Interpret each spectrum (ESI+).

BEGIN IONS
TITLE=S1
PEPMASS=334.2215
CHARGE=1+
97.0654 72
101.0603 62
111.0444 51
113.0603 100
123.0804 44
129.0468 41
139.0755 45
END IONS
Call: Ion formula probably C16H32NO6+. Estimated probability 0.80. Eluted at 674 s. Energy setting: 30.
Assigned peaks: 97.0654 = C6H9O+; 101.0603 = C5H9O2+; 111.0444 = C6H7O2+; 113.0603 = C6H9O2+; 123.0804 = C8H11O+; 139.0755 = C8H11O2+

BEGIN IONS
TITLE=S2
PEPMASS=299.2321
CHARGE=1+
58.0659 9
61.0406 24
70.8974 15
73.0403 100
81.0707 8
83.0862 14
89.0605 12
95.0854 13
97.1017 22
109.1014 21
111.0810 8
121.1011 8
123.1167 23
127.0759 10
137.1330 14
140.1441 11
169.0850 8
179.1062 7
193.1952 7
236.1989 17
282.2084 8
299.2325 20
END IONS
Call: Ion formula probably C16H31N2O3+. Estimated probability 0.68. Eluted at 675 s. Energy setting: 30.
Assigned peaks: 58.0659 = C3H8N+; 73.0403 = C2H5N2O+; 81.0707 = C6H9+; 83.0862 = C6H11+; 95.0854 = C7H11+; 97.1017 = C7H13+; 109.1014 = C8H13+; 111.0810 = C7H11O+; 121.1011 = C9H13+; 123.1167 = C9H15+; 127.0759 = C7H11O2+; 137.1330 = C10H17+; 140.1441 = C9H18N+; 193.1952 = C14H25+; 282.2084 = C16H28NO3+; 299.2325 = C16H31N2O3+ (precursor)

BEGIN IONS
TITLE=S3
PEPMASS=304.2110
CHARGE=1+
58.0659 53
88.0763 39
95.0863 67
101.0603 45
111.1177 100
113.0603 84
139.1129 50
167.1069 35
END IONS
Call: Ion formula probably C15H30NO5+. Estimated probability 0.83. Eluted at 680 s. Energy setting: 30.
Assigned peaks: 58.0659 = C3H8N+; 88.0763 = C4H10NO+; 95.0863 = C7H11+; 101.0603 = C5H9O2+; 111.1177 = C8H15+; 113.0603 = C6H9O2+; 139.1129 = C9H15O+; 167.1069 = C10H15O2+

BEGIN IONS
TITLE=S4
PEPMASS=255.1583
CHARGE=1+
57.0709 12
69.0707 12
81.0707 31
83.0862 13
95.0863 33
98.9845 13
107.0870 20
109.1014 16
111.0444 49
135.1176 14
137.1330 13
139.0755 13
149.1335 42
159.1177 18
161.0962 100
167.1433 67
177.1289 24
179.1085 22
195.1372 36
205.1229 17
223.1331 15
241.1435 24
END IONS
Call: Composition C14H23O4+; not identified further. Estimated probability 0.99. Eluted at 680 s. Energy setting: 30.
Assigned peaks: 57.0709 = C4H9+; 69.0707 = C5H9+; 81.0707 = C6H9+; 83.0862 = C6H11+; 95.0863 = C7H11+; 109.1014 = C8H13+; 111.0444 = C6H7O2+; 135.1176 = C10H15+; 137.1330 = C10H17+; 139.0755 = C8H11O2+; 149.1335 = C11H17+; 159.1177 = C12H15+; 161.0962 = C11H13O+; 167.1433 = C11H19O+; 177.1289 = C12H17O+; 205.1229 = C13H17O2+; 223.1331 = C13H19O3+; 241.1435 = C13H21O4+

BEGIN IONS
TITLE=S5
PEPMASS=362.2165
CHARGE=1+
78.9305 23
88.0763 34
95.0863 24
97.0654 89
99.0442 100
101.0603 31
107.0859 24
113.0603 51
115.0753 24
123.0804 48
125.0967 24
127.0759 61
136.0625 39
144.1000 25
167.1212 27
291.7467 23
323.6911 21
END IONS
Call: Ion formula probably C17H32NO7+. Estimated probability 0.61. Eluted at 683 s. Energy setting: 30.
Assigned peaks: 95.0863 = C7H11+; 97.0654 = C6H9O+; 99.0442 = C5H7O2+; 101.0603 = C5H9O2+; 107.0859 = C8H11+; 113.0603 = C6H9O2+; 115.0753 = C6H11O2+; 123.0804 = C8H11O+; 125.0967 = C8H13O+; 127.0759 = C7H11O2+

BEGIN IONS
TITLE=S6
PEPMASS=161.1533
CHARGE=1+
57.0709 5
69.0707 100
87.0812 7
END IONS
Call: C9H21O2+; most likely C9H20O2 as [M+H]+. No structure assigned. Estimated probability 0.98. Eluted at 685 s. Energy setting: 30.
Assigned peaks: 57.0709 = C4H9+; 69.0707 = C5H9+; 87.0812 = C5H11O+

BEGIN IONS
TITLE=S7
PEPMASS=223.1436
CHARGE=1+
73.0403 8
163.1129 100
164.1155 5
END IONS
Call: Composition C12H19N2O2+; not identified further. Class: Benzene and substituted derivatives. Estimated probability 0.98. Eluted at 685 s. Energy setting: 30.
Assigned peaks: 73.0403 = C2H5N2O+; 163.1129 = C11H15O+

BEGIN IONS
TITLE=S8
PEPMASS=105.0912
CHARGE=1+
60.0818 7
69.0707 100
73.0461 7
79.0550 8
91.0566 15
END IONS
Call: C5H13O2+; most likely C5H12O2 as [M+H]+. No structure assigned. Class: Organooxygen compounds. Estimated probability 0.94. Eluted at 685 s. Energy setting: 30.
Assigned peaks: 69.0707 = C5H9+
Possible structures for C5H12O2 [M+H]+ (probability): neopentyl glycol, CC(C)(CO)CO (35%); 1,5-Pentanediol, OCCCCCO (6%); CC(O)CC(C)O (3%); 3-methylbutane-1,2-diol, CC(C)C(O)CO (3%); pentane-1,2-diol, CCCC(O)CO (3%); other (50%)

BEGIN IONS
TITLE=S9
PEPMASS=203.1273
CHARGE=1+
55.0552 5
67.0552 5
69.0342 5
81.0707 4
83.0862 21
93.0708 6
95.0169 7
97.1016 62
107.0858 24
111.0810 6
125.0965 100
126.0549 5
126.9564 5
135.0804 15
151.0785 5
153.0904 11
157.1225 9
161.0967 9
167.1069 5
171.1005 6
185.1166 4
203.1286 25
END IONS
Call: Composition C10H19O4+; not identified further. Possibly formed in the source. Estimated probability 1.00. Eluted at 703 s. Energy setting: 30.
Assigned peaks: 55.0552 = C4H7+; 67.0552 = C5H7+; 69.0342 = C4H5O+; 81.0707 = C6H9+; 83.0862 = C6H11+; 93.0708 = C7H9+; 97.1016 = C7H13+; 107.0858 = C8H11+; 111.0810 = C7H11O+; 125.0965 = C8H13O+; 135.0804 = C9H11O+; 157.1225 = C9H17O2+; 167.1069 = C10H15O2+; 203.1286 = C10H19O4+ (precursor)

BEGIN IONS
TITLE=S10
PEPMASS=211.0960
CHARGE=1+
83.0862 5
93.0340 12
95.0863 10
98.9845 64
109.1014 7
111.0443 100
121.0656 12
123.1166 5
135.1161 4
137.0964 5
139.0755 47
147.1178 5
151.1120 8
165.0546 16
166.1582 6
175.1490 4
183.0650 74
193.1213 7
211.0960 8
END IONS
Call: C11H15O4+; most likely C11H14O4 as [M+H]+. No structure assigned. Class: Benzene and substituted derivatives. Estimated probability 0.99. Eluted at 705 s. Energy setting: 30.
Assigned peaks: 83.0862 = C6H11+; 93.0340 = C6H5O+; 95.0863 = C7H11+; 109.1014 = C8H13+; 111.0443 = C6H7O2+; 121.0656 = C8H9O+; 123.1166 = C9H15+; 137.0964 = C9H13O+; 139.0755 = C8H11O2+; 165.0546 = C9H9O3+; 183.0650 = C9H11O4+; 211.0960 = C11H15O4+ (precursor)

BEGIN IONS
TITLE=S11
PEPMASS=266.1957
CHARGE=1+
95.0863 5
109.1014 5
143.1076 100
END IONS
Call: C12H28NO5+; most likely C12H24O5 as [M+NH4]+. No structure assigned. Class: Fatty Acyls. Estimated probability 0.99. Eluted at 709 s. Energy setting: 30.
Assigned peaks: 95.0863 = C7H11+; 109.1014 = C8H13+; 143.1076 = C8H15O2+
Possible structures for C12H24O5 [M+NH4]+ (probability): 2-[2-(2-hydroxyethoxy)ethoxy]ethyl hexanoate, CCCCCC(=O)OCCOCCOCCO (45%); other (55%)

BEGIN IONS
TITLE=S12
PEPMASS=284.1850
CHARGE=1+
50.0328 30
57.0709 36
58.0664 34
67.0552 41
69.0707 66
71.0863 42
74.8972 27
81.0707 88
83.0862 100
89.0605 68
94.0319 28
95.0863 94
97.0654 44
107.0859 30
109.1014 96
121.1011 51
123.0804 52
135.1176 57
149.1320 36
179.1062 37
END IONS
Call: C15H26NO4+; most likely C15H22O4 as [M+NH4]+. No structure assigned. Estimated probability 0.95. Eluted at 726 s. Energy setting: 30.
Assigned peaks: 57.0709 = C4H9+; 67.0552 = C5H7+; 69.0707 = C5H9+; 71.0863 = C5H11+; 81.0707 = C6H9+; 83.0862 = C6H11+; 95.0863 = C7H11+; 97.0654 = C6H9O+; 107.0859 = C8H11+; 109.1014 = C8H13+; 121.1011 = C9H13+; 123.0804 = C8H11O+; 135.1176 = C10H15+

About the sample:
Sample origin: Homo sapiens
Acquired on: Agilent 6545 QTOF
Preparation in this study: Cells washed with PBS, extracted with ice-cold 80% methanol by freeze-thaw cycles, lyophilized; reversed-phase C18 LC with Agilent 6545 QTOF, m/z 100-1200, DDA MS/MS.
Genotype: control (empty vector)
Extract: 80% methanol
Material: breast cancer cells
Strain: MDA-MB-231
Sample: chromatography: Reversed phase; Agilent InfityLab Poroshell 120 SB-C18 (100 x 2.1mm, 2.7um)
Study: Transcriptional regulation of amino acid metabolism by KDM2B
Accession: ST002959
